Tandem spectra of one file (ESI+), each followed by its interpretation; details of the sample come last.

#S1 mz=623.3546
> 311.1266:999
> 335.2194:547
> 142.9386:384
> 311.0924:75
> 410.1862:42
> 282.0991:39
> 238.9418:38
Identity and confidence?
Unknown. Retention 4.8 min.

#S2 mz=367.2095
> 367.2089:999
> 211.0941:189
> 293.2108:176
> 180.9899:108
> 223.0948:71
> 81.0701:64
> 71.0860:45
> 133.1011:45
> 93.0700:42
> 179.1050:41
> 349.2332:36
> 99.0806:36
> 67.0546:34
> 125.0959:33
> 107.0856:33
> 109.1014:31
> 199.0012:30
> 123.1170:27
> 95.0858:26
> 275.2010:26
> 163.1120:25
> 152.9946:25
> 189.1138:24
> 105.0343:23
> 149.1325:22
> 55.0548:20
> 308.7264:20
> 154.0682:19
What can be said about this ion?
C18H32NaO6+; most likely C18H32O6 as [M+Na]+. No structure assigned. Retention 4.8 min.
Peak formulas, by exact mass: 367.2089 precursor; 293.2108 C18H29O3+ (H3NaO3 lost); 275.2010 C18H27O2+ (H5NaO4 lost); 223.0948 C10H16NaO4+; 211.0941 C9H16NaO4+; 179.1050 C9H16NaO2+; 163.1120 C11H15O+; 149.1325 C11H17+; 133.1011 C10H13+; 125.0959 C8H13O+; 123.1170 C9H15+; 109.1014 C8H13+; 107.0856 C8H11+; 105.0343 C7H5O+; 99.0806 C6H11O+; 95.0858 C7H11+; 93.0700 C7H9+; 81.0701 C6H9+; 71.0860 C5H11+; 67.0546 C5H7+; 55.0548 C4H7+

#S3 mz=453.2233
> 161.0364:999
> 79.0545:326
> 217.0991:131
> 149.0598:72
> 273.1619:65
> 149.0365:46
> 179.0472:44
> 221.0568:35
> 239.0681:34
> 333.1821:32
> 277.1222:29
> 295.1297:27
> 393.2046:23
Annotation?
Not annotated. Retention 4.6 min.

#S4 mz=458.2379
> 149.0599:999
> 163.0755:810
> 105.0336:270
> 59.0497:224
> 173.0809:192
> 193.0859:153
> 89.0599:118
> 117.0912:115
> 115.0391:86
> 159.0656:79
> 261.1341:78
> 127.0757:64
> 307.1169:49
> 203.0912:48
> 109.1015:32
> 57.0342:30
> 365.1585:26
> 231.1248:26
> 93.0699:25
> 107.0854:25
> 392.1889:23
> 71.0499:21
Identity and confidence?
C22H36NO9+; most likely C22H32O9 as [M+NH4]+. No structure assigned. Likely class: Benzene and substituted derivatives. Retention 4.4 min.
Peak formulas, by exact mass: 261.1341 C12H21O6+; 203.0912 C9H15O5+; 193.0859 C11H13O3+; 173.0809 C8H13O4+; 163.0755 C10H11O2+; 159.0656 C7H11O4+; 149.0599 C9H9O2+; 127.0757 C7H11O2+; 117.0912 C6H13O2+; 115.0391 C5H7O3+; 105.0336 C7H5O+; 89.0599 C4H9O2+; 59.0497 C3H7O+

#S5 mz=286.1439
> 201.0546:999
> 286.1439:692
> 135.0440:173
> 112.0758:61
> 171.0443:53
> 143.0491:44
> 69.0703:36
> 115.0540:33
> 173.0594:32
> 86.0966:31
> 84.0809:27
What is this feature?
Neutral formula C17H19NO3 ([M+H]+); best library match Piperine, SMILES O=C(C=CC=Cc1ccc2c(c1)OCO2)N1CCCCC1. Retention 4.5 min.
Peak formulas, by exact mass: 286.1439 precursor; 201.0546 C12H9O3+ (C5H11N lost); 173.0594 C11H9O2+; 171.0443 C11H7O2+; 143.0491 C10H7O+; 135.0440 C8H7O2+; 115.0540 C9H7+; 112.0758 C6H10NO+; 86.0966 C5H12N+; 84.0809 C5H10N+ tetrahydropyridinium (piperidine type); 69.0703 C5H9+

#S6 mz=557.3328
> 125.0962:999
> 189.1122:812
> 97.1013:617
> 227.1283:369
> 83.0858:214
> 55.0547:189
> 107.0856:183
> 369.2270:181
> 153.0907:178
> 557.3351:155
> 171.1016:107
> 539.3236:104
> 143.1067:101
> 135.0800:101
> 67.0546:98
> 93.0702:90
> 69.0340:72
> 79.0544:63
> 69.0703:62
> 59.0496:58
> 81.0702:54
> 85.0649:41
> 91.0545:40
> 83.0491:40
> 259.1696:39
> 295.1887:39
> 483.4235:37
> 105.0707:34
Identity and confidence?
Ion formula C29H49O10+; adduct and structure open. Retention 4.7 min.
Peak formulas, by exact mass: 557.3351 precursor; 539.3236 C29H47O9+ (H2O lost); 369.2270 C20H33O6+; 227.1283 C12H19O4+; 189.1122 C9H17O4+; 171.1016 C9H15O3+; 153.0907 C9H13O2+; 143.1067 C8H15O2+; 135.0800 C9H11O+; 125.0962 C8H13O+; 107.0856 C8H11+; 97.1013 C7H13+; 93.0702 C7H9+; 91.0545 C7H7+; 85.0649 C5H9O+; 83.0858 C6H11+; 83.0491 C5H7O+; 81.0702 C6H9+; 79.0544 C6H7+; 69.0703 C5H9+; 69.0340 C4H5O+; 67.0546 C5H7+; 59.0496 C3H7O+; 55.0547 C4H7+

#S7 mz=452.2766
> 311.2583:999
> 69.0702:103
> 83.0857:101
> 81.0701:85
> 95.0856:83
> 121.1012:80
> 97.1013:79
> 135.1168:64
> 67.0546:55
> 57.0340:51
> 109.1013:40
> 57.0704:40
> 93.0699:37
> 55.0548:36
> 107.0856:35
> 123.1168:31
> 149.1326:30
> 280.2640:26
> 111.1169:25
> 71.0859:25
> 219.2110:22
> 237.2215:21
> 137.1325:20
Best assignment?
LPE 16:1, C21H42NO7P, [M+H]+; lysophosphatidylethanolamine by its class-specific fragments. Retention 4.8 min.
Peak formulas, by exact mass: 311.2583 C19H35O3+; 135.1168 C10H15+; 121.1012 C9H13+; 109.1013 C8H13+; 97.1013 C7H13+; 95.0856 C7H11+; 83.0857 C6H11+; 81.0701 C6H9+; 69.0702 C5H9+; 67.0546 C5H7+; 57.0340 C3H5O+

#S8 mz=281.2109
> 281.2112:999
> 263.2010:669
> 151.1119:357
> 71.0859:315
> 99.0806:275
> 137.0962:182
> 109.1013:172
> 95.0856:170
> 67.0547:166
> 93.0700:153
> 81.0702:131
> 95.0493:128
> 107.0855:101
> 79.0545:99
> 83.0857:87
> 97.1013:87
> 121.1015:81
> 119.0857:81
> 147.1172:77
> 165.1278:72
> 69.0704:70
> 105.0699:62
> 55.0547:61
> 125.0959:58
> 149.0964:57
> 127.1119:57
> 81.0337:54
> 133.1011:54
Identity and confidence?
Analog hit: FA 18:2;O3 | [M+H-2H2O]+ | delta -12.0000 | -C. That gives C17H29O3+. The formula is firmer than the structure. Retention 4.7 min.
Peak formulas, by exact mass: 281.2112 precursor; 263.2010 C17H27O2+ (H2O lost); 151.1119 C10H15O+; 149.0964 C10H13O+; 147.1172 C11H15+; 137.0962 C9H13O+; 133.1011 C10H13+; 125.0959 C8H13O+; 121.1015 C9H13+; 119.0857 C9H11+; 109.1013 C8H13+; 107.0855 C8H11+; 105.0699 C8H9+; 97.1013 C7H13+; 95.0856 C7H11+; 95.0493 C6H7O+; 93.0700 C7H9+; 83.0857 C6H11+; 81.0702 C6H9+; 79.0545 C6H7+; 71.0859 C5H11+; 69.0704 C5H9+; 67.0547 C5H7+; 55.0547 C4H7+

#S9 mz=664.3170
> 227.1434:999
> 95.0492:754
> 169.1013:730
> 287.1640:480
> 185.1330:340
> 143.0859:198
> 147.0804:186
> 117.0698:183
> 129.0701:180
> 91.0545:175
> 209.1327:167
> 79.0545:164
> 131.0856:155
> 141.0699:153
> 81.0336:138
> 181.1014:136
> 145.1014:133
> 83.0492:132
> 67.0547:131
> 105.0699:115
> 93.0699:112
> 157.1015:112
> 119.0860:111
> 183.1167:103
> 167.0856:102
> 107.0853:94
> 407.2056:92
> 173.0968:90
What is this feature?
C30H50NO15+; most likely C30H46O15 as [M+NH4]+. No structure assigned. Retention 4.3 min.
Peak formulas, by exact mass: 407.2056 C22H31O7+; 287.1640 C18H23O3+; 227.1434 C16H19O+; 209.1327 C16H17+; 185.1330 C14H17+; 183.1167 C14H15+; 181.1014 C14H13+; 173.0968 C12H13O+; 169.1013 C13H13+; 167.0856 C13H11+; 157.1015 C12H13+; 147.0804 C10H11O+; 145.1014 C11H13+; 143.0859 C11H11+; 141.0699 C11H9+; 131.0856 C10H11+; 129.0701 C10H9+; 119.0860 C9H11+; 117.0698 C9H9+; 107.0853 C8H11+; 105.0699 C8H9+; 95.0492 C6H7O+; 93.0699 C7H9+; 91.0545 C7H7+; 83.0492 C5H7O+; 81.0336 C5H5O+; 79.0545 C6H7+; 67.0547 C5H7+

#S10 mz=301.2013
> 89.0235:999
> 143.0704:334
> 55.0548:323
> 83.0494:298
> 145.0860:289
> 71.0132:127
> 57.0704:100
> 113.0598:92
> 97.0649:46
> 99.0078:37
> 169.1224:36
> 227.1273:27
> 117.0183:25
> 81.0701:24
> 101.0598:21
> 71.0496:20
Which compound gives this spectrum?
Ion formula C16H29O5+; adduct and structure open. Likely class: Fatty Acyls. Retention 4.8 min.
Structure candidates for C16H28O5 [M+H]+, most likely first: C=C(C)COC(CC(=O)OCCCC)C(=O)OCCCC (in silico): 7%; C=CCCOC(CC(=O)OCCCC)C(=O)OCCCC (in silico): 3%; none of these: 90%
Peak formulas, by exact mass: 145.0860 C7H13O3+; 143.0704 C7H11O3+; 113.0598 C6H9O2+; 97.0649 C6H9O+; 89.0235 C3H5O3+; 83.0494 C5H7O+; 71.0132 C3H3O2+; 57.0704 C4H9+; 55.0548 C4H7+

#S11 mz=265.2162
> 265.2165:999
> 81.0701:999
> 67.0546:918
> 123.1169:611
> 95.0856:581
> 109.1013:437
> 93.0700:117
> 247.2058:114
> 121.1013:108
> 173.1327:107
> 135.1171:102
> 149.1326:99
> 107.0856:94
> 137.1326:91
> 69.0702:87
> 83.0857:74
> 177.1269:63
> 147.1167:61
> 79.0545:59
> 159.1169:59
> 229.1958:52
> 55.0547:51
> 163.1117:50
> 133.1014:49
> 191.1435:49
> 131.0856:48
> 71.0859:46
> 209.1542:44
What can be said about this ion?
Ion formula C17H29O2+; adduct and structure open. Retention 4.5 min.
Peak formulas, by exact mass: 265.2165 precursor; 247.2058 C17H27O+ (H2O lost); 229.1958 C17H25+ (2 H2O lost); 209.1542 C13H21O2+ (C4H8 lost); 191.1435 C13H19O+ (C4H10O lost); 177.1269 C12H17O+ (C5H12O lost); 163.1117 C11H15O+; 149.1326 C11H17+; 147.1167 C11H15+; 137.1326 C10H17+; 135.1171 C10H15+; 133.1014 C10H13+; 131.0856 C10H11+; 123.1169 C9H15+; 121.1013 C9H13+; 109.1013 C8H13+; 107.0856 C8H11+; 95.0856 C7H11+; 93.0700 C7H9+; 83.0857 C6H11+; 81.0701 C6H9+; 79.0545 C6H7+; 71.0859 C5H11+; 69.0702 C5H9+; 67.0546 C5H7+; 55.0547 C4H7+

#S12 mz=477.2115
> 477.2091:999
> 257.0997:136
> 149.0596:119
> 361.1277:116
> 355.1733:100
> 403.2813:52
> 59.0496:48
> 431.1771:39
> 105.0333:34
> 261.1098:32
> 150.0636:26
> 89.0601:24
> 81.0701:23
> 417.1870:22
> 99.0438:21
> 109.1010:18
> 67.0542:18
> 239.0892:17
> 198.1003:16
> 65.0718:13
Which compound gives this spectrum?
C23H34NaO9+; most likely C23H34O9 as [M+Na]+. No structure assigned. Retention 4.6 min.
Peak formulas, by exact mass: 477.2091 precursor; 355.1733 C16H28NaO7+; 261.1098 C13H18NaO4+; 257.0997 C10H18NaO6+; 239.0892 C10H16NaO5+; 149.0596 C9H9O2+; 109.1010 C8H13+; 105.0333 C7H5O+; 99.0438 C5H7O2+; 89.0601 C4H9O2+; 81.0701 C6H9+; 67.0542 C5H7+; 59.0496 C3H7O+

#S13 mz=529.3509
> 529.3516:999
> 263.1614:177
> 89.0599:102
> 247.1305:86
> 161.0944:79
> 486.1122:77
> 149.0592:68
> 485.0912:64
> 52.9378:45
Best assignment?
Unassigned. Retention 4.8 min.

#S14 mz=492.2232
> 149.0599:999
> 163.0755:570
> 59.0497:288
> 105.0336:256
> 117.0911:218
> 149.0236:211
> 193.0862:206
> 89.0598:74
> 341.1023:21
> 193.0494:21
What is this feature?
C25H34NO9+; most likely C25H30O9 as [M+NH4]+. No structure assigned. Likely class: Benzene and substituted derivatives. Retention 4.6 min.
Peak formulas, by exact mass: 193.0862 C11H13O3+; 163.0755 C10H11O2+; 149.0599 C9H9O2+; 149.0236 C8H5O3+; 117.0911 C6H13O2+; 105.0336 C7H5O+; 89.0598 C4H9O2+; 59.0497 C3H7O+

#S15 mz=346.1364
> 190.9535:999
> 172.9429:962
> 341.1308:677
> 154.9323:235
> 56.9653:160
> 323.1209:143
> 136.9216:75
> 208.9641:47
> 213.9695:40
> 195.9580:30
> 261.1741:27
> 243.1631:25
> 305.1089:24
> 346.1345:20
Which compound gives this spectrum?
No confident match or formula. Retention 4.7 min.

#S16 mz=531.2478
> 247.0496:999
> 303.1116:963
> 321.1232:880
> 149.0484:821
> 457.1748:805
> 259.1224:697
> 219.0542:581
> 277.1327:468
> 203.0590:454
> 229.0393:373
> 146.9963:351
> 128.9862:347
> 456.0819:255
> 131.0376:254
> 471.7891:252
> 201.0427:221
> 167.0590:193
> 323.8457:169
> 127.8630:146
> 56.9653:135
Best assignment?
Unknown. Retention 4.4 min.

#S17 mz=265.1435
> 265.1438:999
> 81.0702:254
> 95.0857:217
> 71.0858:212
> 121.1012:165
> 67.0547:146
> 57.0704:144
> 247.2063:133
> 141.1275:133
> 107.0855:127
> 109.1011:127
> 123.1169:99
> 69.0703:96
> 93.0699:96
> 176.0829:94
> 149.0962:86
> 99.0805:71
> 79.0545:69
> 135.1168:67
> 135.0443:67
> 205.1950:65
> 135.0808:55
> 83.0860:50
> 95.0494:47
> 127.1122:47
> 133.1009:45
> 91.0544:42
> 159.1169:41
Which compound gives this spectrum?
Ion formula C15H21O4+; adduct and structure open. Retention 4.8 min.
Peak formulas, by exact mass: 265.1438 precursor; 176.0829 C11H12O2+•; 159.1169 C12H15+; 149.0962 C10H13O+; 141.1275 C9H17O+; 135.1168 C10H15+; 135.0808 C9H11O+; 135.0443 C8H7O2+; 133.1009 C10H13+; 127.1122 C8H15O+; 123.1169 C9H15+; 121.1012 C9H13+; 109.1011 C8H13+; 107.0855 C8H11+; 99.0805 C6H11O+; 95.0857 C7H11+; 95.0494 C6H7O+; 93.0699 C7H9+; 91.0544 C7H7+; 83.0860 C6H11+; 81.0702 C6H9+; 79.0545 C6H7+; 71.0858 C5H11+; 69.0703 C5H9+; 67.0547 C5H7+; 57.0704 C4H9+

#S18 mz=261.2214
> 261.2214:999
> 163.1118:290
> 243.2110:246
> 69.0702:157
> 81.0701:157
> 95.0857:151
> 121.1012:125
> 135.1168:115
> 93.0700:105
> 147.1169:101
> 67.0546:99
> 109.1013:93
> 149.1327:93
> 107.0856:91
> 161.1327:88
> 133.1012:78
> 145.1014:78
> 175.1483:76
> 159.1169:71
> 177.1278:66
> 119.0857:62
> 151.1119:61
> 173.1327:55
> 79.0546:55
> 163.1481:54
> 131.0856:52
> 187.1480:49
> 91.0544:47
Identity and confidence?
Ion formula C18H29O+; adduct and structure open. Retention 4.5 min.
Peak formulas, by exact mass: 261.2214 precursor; 243.2110 C18H27+ (H2O lost); 187.1480 C14H19+ (C4H10O lost); 177.1278 C12H17O+ (C6H12 lost); 175.1483 C13H19+ (C5H10O lost); 173.1327 C13H17+ (C5H12O lost); 163.1481 C12H19+ (C6H10O lost); 163.1118 C11H15O+ (C7H14 lost); 161.1327 C12H17+; 159.1169 C12H15+; 151.1119 C10H15O+; 149.1327 C11H17+; 147.1169 C11H15+; 145.1014 C11H13+; 135.1168 C10H15+; 133.1012 C10H13+; 131.0856 C10H11+; 121.1012 C9H13+; 119.0857 C9H11+; 109.1013 C8H13+; 107.0856 C8H11+; 95.0857 C7H11+; 93.0700 C7H9+; 91.0544 C7H7+; 81.0701 C6H9+; 79.0546 C6H7+; 69.0702 C5H9+; 67.0546 C5H7+

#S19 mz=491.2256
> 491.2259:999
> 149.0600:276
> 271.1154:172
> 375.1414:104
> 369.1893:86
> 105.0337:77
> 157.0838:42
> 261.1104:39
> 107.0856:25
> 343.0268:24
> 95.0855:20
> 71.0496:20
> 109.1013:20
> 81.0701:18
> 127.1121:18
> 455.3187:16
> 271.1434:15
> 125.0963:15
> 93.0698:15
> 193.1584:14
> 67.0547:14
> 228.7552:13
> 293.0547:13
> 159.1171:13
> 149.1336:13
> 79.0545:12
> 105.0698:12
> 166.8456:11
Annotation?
C24H36NaO9+; most likely C24H36O9 as [M+Na]+. No structure assigned. Retention 4.8 min.
Peak formulas, by exact mass: 491.2259 precursor; 375.1414 C18H24NaO7+; 369.1893 C17H30NaO7+; 271.1154 C11H20NaO6+; 261.1104 C13H18NaO4+; 193.1584 C13H21O+; 159.1171 C12H15+; 157.0838 C6H14NaO3+; 149.1336 C11H17+; 149.0600 C9H9O2+; 127.1121 C8H15O+; 125.0963 C8H13O+; 109.1013 C8H13+; 107.0856 C8H11+; 105.0698 C8H9+; 105.0337 C7H5O+; 95.0855 C7H11+; 93.0698 C7H9+; 81.0701 C6H9+; 79.0545 C6H7+; 71.0496 C4H7O+; 67.0547 C5H7+

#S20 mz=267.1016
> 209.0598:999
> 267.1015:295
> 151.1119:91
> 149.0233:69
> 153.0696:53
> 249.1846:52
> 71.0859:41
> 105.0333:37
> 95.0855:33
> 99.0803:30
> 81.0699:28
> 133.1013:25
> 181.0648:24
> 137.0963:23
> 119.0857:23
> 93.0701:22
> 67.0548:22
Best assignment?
Ion formula C17H15O3+; adduct and structure open. Retention 4.5 min.
Peak formulas, by exact mass: 267.1015 precursor; 209.0598 C14H9O2+ (C3H6O lost); 153.0696 C12H9+; 149.0233 C8H5O3+

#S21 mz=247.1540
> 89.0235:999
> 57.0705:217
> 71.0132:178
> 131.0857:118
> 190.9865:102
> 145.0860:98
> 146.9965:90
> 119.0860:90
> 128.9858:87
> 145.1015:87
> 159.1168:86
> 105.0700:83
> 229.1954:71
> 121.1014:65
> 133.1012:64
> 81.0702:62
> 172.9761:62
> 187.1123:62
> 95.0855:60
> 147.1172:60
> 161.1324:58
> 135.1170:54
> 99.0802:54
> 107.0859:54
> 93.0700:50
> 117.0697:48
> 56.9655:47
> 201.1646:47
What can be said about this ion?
C12H23O5+; most likely C12H22O5 as [M+H]+. No structure assigned. Retention 4.4 min.
Structure candidates for C12H22O5 [M+H]+, most likely first: dibutyl (s)-malate, CCCCOC(=O)CC(O)C(=O)OCCCC: 23%; none of these: 77%
Peak formulas, by exact mass: 147.1172 C11H15+; 145.1015 C11H13+; 145.0860 C7H13O3+; 135.1170 C10H15+; 133.1012 C10H13+; 131.0857 C10H11+; 121.1014 C9H13+; 119.0860 C9H11+; 117.0697 C9H9+; 107.0859 C8H11+; 105.0700 C8H9+; 99.0802 C6H11O+; 95.0855 C7H11+; 93.0700 C7H9+; 89.0235 C3H5O3+; 81.0702 C6H9+; 71.0132 C3H3O2+; 57.0705 C4H9+

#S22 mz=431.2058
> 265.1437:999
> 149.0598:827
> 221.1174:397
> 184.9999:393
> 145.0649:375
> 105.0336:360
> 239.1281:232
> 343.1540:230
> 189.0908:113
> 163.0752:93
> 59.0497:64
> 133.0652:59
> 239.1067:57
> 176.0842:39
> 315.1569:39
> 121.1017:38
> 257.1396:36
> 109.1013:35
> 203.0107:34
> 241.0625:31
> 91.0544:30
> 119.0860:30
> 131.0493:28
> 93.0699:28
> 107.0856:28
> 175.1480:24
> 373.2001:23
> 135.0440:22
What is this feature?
Not annotated. Retention 4.7 min.

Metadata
Organism or sample type: Homo sapiens
MS platform: Q Exactive
Treatment: bacteriophage therapy with antibiotics
Clinical group: Staphylococcus aureus device infection
Method: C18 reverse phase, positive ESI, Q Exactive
Time: day 2
Extract: methanol-water (4:1)
Material: saliva swab
Study: Bacteriophage
